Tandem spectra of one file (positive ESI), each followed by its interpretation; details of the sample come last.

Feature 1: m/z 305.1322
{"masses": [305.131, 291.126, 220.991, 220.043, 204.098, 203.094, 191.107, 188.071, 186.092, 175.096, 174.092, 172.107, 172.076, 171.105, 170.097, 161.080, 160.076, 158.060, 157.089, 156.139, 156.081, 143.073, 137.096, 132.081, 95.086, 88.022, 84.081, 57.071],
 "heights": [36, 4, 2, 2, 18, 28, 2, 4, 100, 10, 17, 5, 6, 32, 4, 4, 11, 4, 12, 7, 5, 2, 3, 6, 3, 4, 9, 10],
 "assignment": ["C16H21N2O2S+ precursor", "", "", "", "C13H16S+•", "C12H13NO2+•", "", "", "C12H12NO+ (C4H9NOS lost)", "", "", "", "C11H10NO+ (C5H11NOS lost)", "", "", "", "C10H10NO+ (C6H11NOS lost)", "C10H8NO+ (C6H13NOS lost)", "C11H11N+•", "", "C11H10N+ (C5H11NO2S lost)", "", "", "C9H10N+ (C7H11NO2S lost)", "", "C3H6NS+", "C5H10N+", "C4H9+"]}
Call: Likely formula C16H20N2O2S ([M+H]+, ion C16H21N2O2S+). RT 26.5 min.

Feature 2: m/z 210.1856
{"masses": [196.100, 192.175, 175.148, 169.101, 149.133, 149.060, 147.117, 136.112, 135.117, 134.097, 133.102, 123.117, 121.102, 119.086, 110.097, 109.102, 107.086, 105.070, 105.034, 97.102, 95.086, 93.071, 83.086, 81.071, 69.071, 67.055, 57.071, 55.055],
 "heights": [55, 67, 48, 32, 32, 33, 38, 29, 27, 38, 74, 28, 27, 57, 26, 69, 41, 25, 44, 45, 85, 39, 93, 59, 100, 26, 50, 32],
 "assignment": ["", "C13H22N+ (H2O lost)", "C13H19+ (H2O + NH3 lost)", "", "C11H17+ (C2H7NO lost)", "", "C11H15+ (C2H9NO lost)", "", "C10H15+ (C3H9NO lost)", "", "C10H13+ (C3H11NO lost)", "C9H15+ (C4H9NO lost)", "C9H13+ (C4H11NO lost)", "", "", "C8H13+ (C5H11NO lost)", "C8H11+ (C5H13NO lost)", "C8H9+ (C5H15NO lost)", "", "C7H13+ (C6H11NO lost)", "C7H11+ (C6H13NO lost)", "C7H9+ (C6H15NO lost)", "C6H11+ (C7H13NO lost)", "C6H9+ (C7H15NO lost)", "C5H9+ (C8H15NO lost)", "C5H7+ (C8H17NO lost)", "C4H9+ (C9H15NO lost)", "C4H7+ (C9H17NO lost)"]}
Call: The ion is C13H24NO+. RT 26.8 min.

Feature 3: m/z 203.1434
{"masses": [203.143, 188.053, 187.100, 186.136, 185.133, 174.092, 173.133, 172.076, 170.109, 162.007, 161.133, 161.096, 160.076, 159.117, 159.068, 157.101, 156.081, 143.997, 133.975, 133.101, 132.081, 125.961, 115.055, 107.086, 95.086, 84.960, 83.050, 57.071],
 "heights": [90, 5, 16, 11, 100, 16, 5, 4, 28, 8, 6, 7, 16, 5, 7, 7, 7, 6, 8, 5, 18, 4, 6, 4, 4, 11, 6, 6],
 "assignment": ["C14H19O+ precursor", "", "", "", "C14H17+ (H2O lost)", "", "C13H17+ (CH2O lost)", "", "", "", "C12H17+ (C2H2O lost)", "C11H13O+ (C3H6 lost)", "", "C12H15+ (C2H4O lost)", "", "C12H13+ (C2H6O lost)", "", "", "", "C10H13+ (C4H6O lost)", "", "", "C9H7+ (C5H12O lost)", "", "", "", "C5H7O+ (C9H12 lost)", "C4H9+ (C10H10O lost)"]}
Call: The ion is C14H19O+. RT 26.9 min.

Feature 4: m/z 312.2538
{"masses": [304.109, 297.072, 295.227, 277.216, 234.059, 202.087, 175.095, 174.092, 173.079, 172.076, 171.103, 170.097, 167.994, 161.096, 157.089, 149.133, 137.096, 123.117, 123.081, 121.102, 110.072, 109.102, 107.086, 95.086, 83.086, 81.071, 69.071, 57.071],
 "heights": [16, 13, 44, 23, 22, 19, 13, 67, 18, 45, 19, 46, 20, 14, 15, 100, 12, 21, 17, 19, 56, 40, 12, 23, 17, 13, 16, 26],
 "assignment": ["", "", "C18H31O3+ (NH3 lost)", "", "", "", "", "", "", "", "", "", "", "C11H13O+ (C7H21NO2 lost)", "", "C11H17+ (C7H17NO3 lost)", "C9H13O+ (C9H21NO2 lost)", "C9H15+ (C9H19NO3 lost)", "C8H11O+ (C10H23NO2 lost)", "C9H13+ (C9H21NO3 lost)", "", "C8H13+", "C8H11+", "C7H11+", "C6H11+", "C6H9+", "C5H9+", "C4H9+"]}
Call: The ion is C18H34NO3+. RT 27.1 min.

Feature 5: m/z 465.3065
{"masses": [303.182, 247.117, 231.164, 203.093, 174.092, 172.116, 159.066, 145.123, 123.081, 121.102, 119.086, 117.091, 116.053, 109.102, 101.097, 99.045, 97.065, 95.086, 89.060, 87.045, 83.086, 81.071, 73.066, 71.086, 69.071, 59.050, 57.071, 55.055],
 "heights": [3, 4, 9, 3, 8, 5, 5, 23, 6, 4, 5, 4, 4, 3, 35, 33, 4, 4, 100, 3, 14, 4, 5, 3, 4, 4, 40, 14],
 "assignment": ["", "", "", "", "", "", "C7H11O4+", "C8H17O2+", "C8H11O+", "C9H13+", "C9H11+", "", "", "", "C6H13O+", "C5H7O2+", "", "C7H11+", "C4H9O2+", "", "C6H11+", "C6H9+", "C4H9O+", "", "C5H9+", "", "C4H9+", "C4H7+"]}
Call: The ion is C23H45O9+. This ion alone may not settle the call. RT 27.1 min.

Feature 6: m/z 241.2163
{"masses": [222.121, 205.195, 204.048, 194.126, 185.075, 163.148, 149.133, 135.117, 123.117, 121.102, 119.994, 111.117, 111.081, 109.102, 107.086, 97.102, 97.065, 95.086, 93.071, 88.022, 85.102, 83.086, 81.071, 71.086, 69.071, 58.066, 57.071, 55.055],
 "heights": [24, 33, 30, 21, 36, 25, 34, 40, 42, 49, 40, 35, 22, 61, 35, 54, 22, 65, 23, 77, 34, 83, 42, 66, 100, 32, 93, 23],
 "assignment": ["", "C15H25+ (2 H2O lost)", "", "", "", "C12H19+ (C3H10O2 lost)", "", "", "C9H15+ (C6H14O2 lost)", "C9H13+ (C6H16O2 lost)", "", "C8H15+ (C7H14O2 lost)", "C7H11O+ (C8H18O lost)", "C8H13+ (C7H16O2 lost)", "C8H11+ (C7H18O2 lost)", "C7H13+ (C8H16O2 lost)", "C6H9O+ (C9H20O lost)", "C7H11+ (C8H18O2 lost)", "C7H9+ (C8H20O2 lost)", "", "C6H13+ (C9H16O2 lost)", "C6H11+ (C9H18O2 lost)", "C6H9+ (C9H20O2 lost)", "C5H11+ (C10H18O2 lost)", "C5H9+ (C10H20O2 lost)", "", "C4H9+ (C11H20O2 lost)", "C4H7+ (C11H22O2 lost)"]}
Call: The ion is C15H29O2+. RT 26.1 min.

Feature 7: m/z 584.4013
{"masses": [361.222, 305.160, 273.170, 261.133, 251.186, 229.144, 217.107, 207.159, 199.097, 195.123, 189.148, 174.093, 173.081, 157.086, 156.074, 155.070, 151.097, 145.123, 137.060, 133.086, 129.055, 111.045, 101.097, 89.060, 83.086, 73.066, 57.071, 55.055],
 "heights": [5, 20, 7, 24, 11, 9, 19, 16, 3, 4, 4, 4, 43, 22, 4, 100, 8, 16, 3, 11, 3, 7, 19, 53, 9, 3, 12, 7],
 "assignment": ["", "C14H25O7+", "C14H25O5+", "C12H21O6+", "C12H27O5+", "C12H21O4+", "C10H17O5+", "C10H23O4+", "", "C8H19O5+", "", "", "C8H13O4+", "C8H13O3+", "", "C8H11O3+", "C6H15O4+", "C8H17O2+", "", "C6H13O3+", "", "C6H7O2+", "C6H13O+", "C4H9O2+", "C6H11+", "", "C4H9+", "C4H7+"]}
Call: Likely formula C28H54O11 ([M+NH4]+, ion C28H58NO11+). RT 27.1 min.
Structure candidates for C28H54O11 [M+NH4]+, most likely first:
- CCCCOCCOCCOCCOCCOC(=O)CCCCC(=O)OCCOCCOCCOCCCC (in silico) (0.17)
- not listed (0.83)

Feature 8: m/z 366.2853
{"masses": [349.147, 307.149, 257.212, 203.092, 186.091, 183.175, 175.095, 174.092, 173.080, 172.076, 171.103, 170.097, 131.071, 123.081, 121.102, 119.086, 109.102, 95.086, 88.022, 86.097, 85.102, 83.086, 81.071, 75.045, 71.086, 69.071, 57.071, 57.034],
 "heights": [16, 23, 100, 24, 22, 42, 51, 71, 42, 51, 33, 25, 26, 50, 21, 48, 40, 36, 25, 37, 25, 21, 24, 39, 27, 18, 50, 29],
 "assignment": ["", "", "C15H29O3+ (C3H11NO3 lost)", "", "", "C12H23O+ (C6H17NO5 lost)", "", "", "", "", "", "", "C6H11O3+", "C8H11O+", "C9H13+", "C9H11+", "C8H13+", "C7H11+", "", "", "C6H13+", "C6H11+", "C6H9+", "C3H7O2+", "C5H11+", "C5H9+", "C4H9+", "C3H5O+"]}
Call: The ion is C18H40NO6+. RT 26.7 min.

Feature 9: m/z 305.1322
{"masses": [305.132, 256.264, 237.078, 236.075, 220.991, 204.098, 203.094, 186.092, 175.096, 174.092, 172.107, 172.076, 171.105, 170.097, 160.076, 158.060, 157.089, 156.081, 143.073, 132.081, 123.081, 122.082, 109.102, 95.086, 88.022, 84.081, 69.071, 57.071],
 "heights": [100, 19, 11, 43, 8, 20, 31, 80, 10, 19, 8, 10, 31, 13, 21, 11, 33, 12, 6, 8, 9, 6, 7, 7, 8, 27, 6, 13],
 "assignment": ["C16H21N2O2S+ precursor", "", "", "C12H14NO2S+ (C4H7N lost)", "", "C13H16S+•", "C12H13NO2+•", "C12H12NO+ (C4H9NOS lost)", "", "", "", "C11H10NO+ (C5H11NOS lost)", "", "", "C10H10NO+ (C6H11NOS lost)", "C10H8NO+ (C6H13NOS lost)", "C11H11N+•", "C11H10N+ (C5H11NO2S lost)", "", "C9H10N+ (C7H11NO2S lost)", "C8H11O+ (C8H10N2OS lost)", "", "C8H13+ (C8H8N2O2S lost)", "C7H11+", "C3H6NS+", "C5H10N+", "C5H9+", "C4H9+"]}
Call: Likely formula C16H20N2O2S ([M+H]+, ion C16H21N2O2S+). Likely class: Naphthalenes. RT 27.0 min.

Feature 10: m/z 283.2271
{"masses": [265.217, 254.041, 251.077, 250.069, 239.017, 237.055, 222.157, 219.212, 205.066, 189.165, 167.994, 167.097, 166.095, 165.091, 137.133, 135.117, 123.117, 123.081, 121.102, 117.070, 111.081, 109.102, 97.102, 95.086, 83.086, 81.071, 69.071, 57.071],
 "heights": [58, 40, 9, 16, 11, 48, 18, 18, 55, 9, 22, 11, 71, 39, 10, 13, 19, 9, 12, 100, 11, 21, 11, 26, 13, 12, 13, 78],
 "assignment": ["C17H29O2+ (H2O lost)", "", "", "", "", "", "", "C16H27+ (CH2O2 + H2O lost)", "", "C14H21+ (C3H10O3 lost)", "", "", "", "", "C10H17+ (C7H14O3 lost)", "C10H15+ (C7H16O3 lost)", "C9H15+ (C8H16O3 lost)", "C8H11O+ (C9H20O2 lost)", "C9H13+ (C8H18O3 lost)", "C9H9+ (C8H22O3 lost)", "C7H11O+ (C10H20O2 lost)", "C8H13+ (C9H18O3 lost)", "C7H13+ (C10H18O3 lost)", "C7H11+ (C10H20O3 lost)", "C6H11+", "C6H9+", "C5H9+", "C4H9+"]}
Call: The ion is C17H31O3+. RT 26.9 min.

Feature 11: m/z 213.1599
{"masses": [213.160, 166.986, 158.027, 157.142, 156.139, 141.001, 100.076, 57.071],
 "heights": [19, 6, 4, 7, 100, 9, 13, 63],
 "assignment": ["C11H21N2O2+ precursor", "", "", "", "C9H18NO+ (C2H3NO lost)", "", "C5H10NO+ (C6H11NO lost)", "C4H9+ (C7H12N2O2 lost)"]}
Call: The ion is C11H21N2O2+. RT 26.4 min.

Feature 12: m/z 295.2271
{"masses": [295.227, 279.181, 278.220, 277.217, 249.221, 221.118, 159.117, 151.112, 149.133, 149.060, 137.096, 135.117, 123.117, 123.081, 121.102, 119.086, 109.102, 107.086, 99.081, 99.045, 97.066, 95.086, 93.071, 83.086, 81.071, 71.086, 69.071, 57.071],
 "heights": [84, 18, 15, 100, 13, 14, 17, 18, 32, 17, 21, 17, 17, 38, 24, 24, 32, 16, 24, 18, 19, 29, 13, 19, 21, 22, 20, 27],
 "assignment": ["C18H31O3+ precursor", "", "", "C18H29O2+ (H2O lost)", "", "", "C12H15+ (C6H16O3 lost)", "C10H15O+ (C8H16O2 lost)", "C11H17+ (C7H14O3 lost)", "C9H9O2+ (C9H22O lost)", "C9H13O+ (C9H18O2 lost)", "C10H15+ (C8H16O3 lost)", "C9H15+ (C9H16O3 lost)", "C8H11O+ (C10H20O2 lost)", "C9H13+ (C9H18O3 lost)", "C9H11+ (C9H20O3 lost)", "C8H13+ (C10H18O3 lost)", "C8H11+ (C10H20O3 lost)", "C6H11O+ (C12H20O2 lost)", "C5H7O2+ (C13H24O lost)", "C6H9O+ (C12H22O2 lost)", "C7H11+", "C7H9+", "C6H11+", "C6H9+", "C5H11+", "C5H9+", "C4H9+"]}
Call: The ion is C18H31O3+. RT 26.6 min.

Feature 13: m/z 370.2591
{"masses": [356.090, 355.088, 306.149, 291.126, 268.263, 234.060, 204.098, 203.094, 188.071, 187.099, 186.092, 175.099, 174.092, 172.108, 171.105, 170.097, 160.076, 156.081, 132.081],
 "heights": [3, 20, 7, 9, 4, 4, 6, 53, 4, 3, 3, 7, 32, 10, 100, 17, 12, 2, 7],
 "assignment": ["", "", "", "", "", "", "", "C12H13NO2+•", "", "", "", "", "", "", "", "", "C10H10NO+", "", ""]}
Call: The ion is C20H36NO5+. This ion alone may not settle the call. RT 27.2 min.

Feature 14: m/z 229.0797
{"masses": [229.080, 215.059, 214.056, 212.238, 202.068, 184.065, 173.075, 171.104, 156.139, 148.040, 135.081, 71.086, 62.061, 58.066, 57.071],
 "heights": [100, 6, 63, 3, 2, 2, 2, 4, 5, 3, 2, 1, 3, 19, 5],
 "assignment": ["C13H13N2S+ precursor", "", "C12H10N2S+•", "", "", "", "", "", "", "", "", "", "", "C3H8N+ (C10H5NS lost)", ""]}
Call: Likely formula C13H12N2S ([M+H]+, ion C13H13N2S+). RT 27.1 min.
Structure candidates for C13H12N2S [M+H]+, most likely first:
- [4-(dimethylamino)naphthalen-1-yl] thiocyanate, CN(C)c1ccc(SC#N)c2ccccc12 (0.10)
- not listed (0.90)

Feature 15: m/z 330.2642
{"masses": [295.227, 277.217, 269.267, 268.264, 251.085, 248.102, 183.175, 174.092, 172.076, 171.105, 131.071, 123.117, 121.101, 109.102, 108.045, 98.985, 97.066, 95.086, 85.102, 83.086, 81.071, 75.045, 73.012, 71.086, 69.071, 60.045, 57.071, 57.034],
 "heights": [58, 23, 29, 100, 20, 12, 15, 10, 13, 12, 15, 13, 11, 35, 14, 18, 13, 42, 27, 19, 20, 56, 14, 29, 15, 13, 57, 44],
 "assignment": ["C18H31O3+ (H2O + NH3 lost)", "C18H29O2+ (2 H2O + NH3 lost)", "", "C17H34NO+ (CH2O3 lost)", "", "", "C12H23O+ (C6H13NO3 lost)", "", "", "", "C6H11O3+ (C12H25NO lost)", "C9H15+", "C9H13+", "C8H13+", "", "", "C6H9O+", "C7H11+", "C6H13+", "C6H11+", "C6H9+", "C3H7O2+", "", "C5H11+", "C5H9+", "", "C4H9+", "C3H5O+"]}
Call: The ion is C18H36NO4+. RT 26.6 min.

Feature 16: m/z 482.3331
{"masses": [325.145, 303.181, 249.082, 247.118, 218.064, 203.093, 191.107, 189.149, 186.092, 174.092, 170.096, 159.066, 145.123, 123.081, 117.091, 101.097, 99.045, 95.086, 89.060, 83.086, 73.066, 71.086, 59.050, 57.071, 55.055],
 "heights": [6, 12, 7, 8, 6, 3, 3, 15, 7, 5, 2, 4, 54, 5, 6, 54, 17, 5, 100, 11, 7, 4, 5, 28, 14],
 "assignment": ["", "", "", "", "", "", "", "C10H21O3+", "C12H12NO+", "", "", "C7H11O4+", "C8H17O2+", "C8H11O+", "C6H13O2+", "C6H13O+", "C5H7O2+", "C7H11+", "C4H9O2+", "C6H11+", "C4H9O+", "", "C3H7O+", "C4H9+", "C4H7+"]}
Call: Likely formula C23H44O9 ([M+NH4]+, ion C23H48NO9+). RT 27.1 min.

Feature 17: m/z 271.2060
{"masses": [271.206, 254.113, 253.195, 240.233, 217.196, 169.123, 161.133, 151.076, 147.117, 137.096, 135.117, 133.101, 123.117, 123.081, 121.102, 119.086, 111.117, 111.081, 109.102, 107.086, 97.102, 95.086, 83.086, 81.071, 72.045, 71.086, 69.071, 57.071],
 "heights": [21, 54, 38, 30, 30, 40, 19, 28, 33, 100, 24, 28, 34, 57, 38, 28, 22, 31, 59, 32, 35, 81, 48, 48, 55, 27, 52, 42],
 "assignment": ["C19H27O+ precursor", "", "C19H25+ (H2O lost)", "", "C16H25+ (C3H2O lost)", "", "C12H17+ (C7H10O lost)", "", "C11H15+ (C8H12O lost)", "C9H13O+ (C10H14 lost)", "C10H15+ (C9H12O lost)", "C10H13+ (C9H14O lost)", "C9H15+ (C10H12O lost)", "C8H11O+ (C11H16 lost)", "C9H13+ (C10H14O lost)", "C9H11+ (C10H16O lost)", "C8H15+ (C11H12O lost)", "C7H11O+ (C12H16 lost)", "C8H13+ (C11H14O lost)", "C8H11+ (C11H16O lost)", "C7H13+ (C12H14O lost)", "C7H11+ (C12H16O lost)", "C6H11+ (C13H16O lost)", "C6H9+ (C13H18O lost)", "", "C5H11+", "C5H9+", "C4H9+"]}
Call: The ion is C19H27O+. RT 26.9 min.

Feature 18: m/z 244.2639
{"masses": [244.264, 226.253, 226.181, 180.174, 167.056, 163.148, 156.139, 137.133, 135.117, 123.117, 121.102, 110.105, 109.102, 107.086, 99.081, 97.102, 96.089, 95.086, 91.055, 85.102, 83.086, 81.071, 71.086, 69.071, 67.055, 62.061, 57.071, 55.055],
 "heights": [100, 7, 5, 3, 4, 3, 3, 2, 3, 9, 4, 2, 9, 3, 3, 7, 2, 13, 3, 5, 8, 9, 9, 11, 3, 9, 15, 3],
 "assignment": ["C15H34NO+ precursor", "C15H32N+ (H2O lost)", "", "", "", "", "", "", "", "C9H15+ (C6H19NO lost)", "", "", "C8H13+ (C7H21NO lost)", "", "C6H11O+ (C9H23N lost)", "C7H13+ (C8H21NO lost)", "", "C7H11+ (C8H23NO lost)", "", "C6H13+ (C9H21NO lost)", "C6H11+ (C9H23NO lost)", "C6H9+ (C9H25NO lost)", "C5H11+ (C10H23NO lost)", "C5H9+ (C10H25NO lost)", "C5H7+ (C10H27NO lost)", "", "C4H9+ (C11H25NO lost)", "C4H7+ (C11H27NO lost)"]}
Call: The ion is C15H34NO+. RT 26.9 min.

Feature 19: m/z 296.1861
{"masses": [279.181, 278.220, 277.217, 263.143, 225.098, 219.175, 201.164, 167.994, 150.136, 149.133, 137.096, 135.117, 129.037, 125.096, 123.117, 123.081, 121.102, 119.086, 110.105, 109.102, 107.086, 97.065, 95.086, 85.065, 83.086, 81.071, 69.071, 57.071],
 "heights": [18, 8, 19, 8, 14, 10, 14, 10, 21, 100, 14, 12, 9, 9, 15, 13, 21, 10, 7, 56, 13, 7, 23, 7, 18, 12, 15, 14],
 "assignment": ["", "", "", "", "", "C15H23O+ (CH3NO3 lost)", "C15H21+ (CH5NO4 lost)", "", "", "C11H17+ (C5H9NO4 lost)", "C9H13O+ (C7H13NO3 lost)", "C10H15+ (C6H11NO4 lost)", "", "C8H13O+ (C8H13NO3 lost)", "C9H15+ (C7H11NO4 lost)", "C8H11O+ (C8H15NO3 lost)", "C9H13+ (C7H13NO4 lost)", "C9H11+ (C7H15NO4 lost)", "", "C8H13+ (C8H13NO4 lost)", "C8H11+ (C8H15NO4 lost)", "C6H9O+ (C10H17NO3 lost)", "C7H11+", "C5H9O+", "C6H11+", "C6H9+", "C5H9+", "C4H9+"]}
Call: The ion is C16H26NO4+. RT 27.1 min.

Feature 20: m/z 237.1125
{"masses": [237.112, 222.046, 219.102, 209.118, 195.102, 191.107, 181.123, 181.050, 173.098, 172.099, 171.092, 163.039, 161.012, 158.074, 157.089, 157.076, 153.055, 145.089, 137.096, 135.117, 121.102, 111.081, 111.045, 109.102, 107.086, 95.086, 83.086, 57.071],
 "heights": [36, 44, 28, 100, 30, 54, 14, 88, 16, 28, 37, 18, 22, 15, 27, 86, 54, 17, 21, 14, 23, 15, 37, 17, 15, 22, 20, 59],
 "assignment": ["C13H17O4+ precursor", "", "C13H15O3+ (H2O lost)", "C12H17O3+ (CO lost)", "C11H15O3+ (C2H2O lost)", "C12H15O2+ (CH2O2 lost)", "C11H17O2+ (C2O2 lost)", "C9H9O4+ (C4H8 lost)", "C12H13O+ (CH2O2 + H2O lost)", "", "", "C9H7O3+ (C4H10O lost)", "", "C11H10O+•", "", "", "C8H9O3+ (C5H8O lost)", "", "C9H13O+ (C4H4O3 lost)", "C10H15+ (C3H2O4 lost)", "C9H13+ (C4H4O4 lost)", "C7H11O+ (C6H6O3 lost)", "C6H7O2+ (C7H10O2 lost)", "C8H13+ (C5H4O4 lost)", "C8H11+ (C5H6O4 lost)", "C7H11+ (C6H6O4 lost)", "C6H11+ (C7H6O4 lost)", "C4H9+ (C9H8O4 lost)"]}
Call: The ion is C13H17O4+. RT 27.1 min.

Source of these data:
Source given for the study: environmental samples
Material: fracking fluid
Method: amino acid targeted analysis
Study: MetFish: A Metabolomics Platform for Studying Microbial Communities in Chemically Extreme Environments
